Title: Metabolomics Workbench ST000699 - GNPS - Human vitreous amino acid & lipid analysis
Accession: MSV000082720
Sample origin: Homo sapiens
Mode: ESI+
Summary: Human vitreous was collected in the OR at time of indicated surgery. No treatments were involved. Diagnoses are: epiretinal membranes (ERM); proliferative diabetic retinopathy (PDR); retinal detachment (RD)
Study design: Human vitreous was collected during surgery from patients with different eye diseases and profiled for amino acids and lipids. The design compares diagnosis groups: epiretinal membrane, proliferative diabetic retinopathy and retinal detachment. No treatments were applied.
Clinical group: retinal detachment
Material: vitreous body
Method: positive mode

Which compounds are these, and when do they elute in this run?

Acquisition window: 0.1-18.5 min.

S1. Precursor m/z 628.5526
102.128 17 | 327.252 7 "C19H35O4+" | 341.288 2 | 355.284 24 "C21H39O4+" | 383.316 9 "C23H43O4+" | 411.343 13 | 439.378 34 "C27H51O4+" | 467.409 45 "C29H55O4+" | 628.549 100 "precursor"
Annotation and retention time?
Composition C37H74NO6+; not identified further. Elutes at 16.1 min.

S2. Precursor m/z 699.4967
309.130 2 | 447.244 1 | 579.533 21 "C35H72NaO4+" | 601.515 26 "C37H70NaO4+" | 699.491 100 "precursor"
What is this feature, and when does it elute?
C37H73NaO8P+; most likely C37H73O8P as [M+Na]+. No structure assigned. Elutes at 13.8 min.

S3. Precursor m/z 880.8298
579.533 84 "C37H71O4+" | 607.564 52 "C39H75O4+" | 880.831 100 "precursor"
Annotation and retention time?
C55H110NO6+; most likely C55H106O6 as [M+NH4]+. No structure assigned. Elutes at 10.9 min.

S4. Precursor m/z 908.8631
518.440 4 "C29H60NO6+" | 523.478 3 | 551.501 5 "C35H67O4+" | 579.501 5 | 579.534 4 "C37H71O4+" | 607.569 66 "C39H75O4+" | 621.582 10 "C40H77O4+" | 635.603 16 | 649.599 5 | 649.619 9 | 663.605 5 | 831.358 3 | 891.874 4 | 908.865 100 "precursor"
Identity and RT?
Lipid: TG 54:0 (C57H110O6, [M+NH4]+). Elutes at 11.2 min.

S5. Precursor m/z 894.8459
579.533 31 "C37H71O4+" | 607.563 59 "C39H75O4+" | 847.676 3 | 894.841 100 "precursor"
Identity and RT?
[M+NH4]+ of TG 53:0, C56H108O6 (rule-based lipid annotation). Sum composition; the individual chains are not resolved. Elutes at 11.2 min.
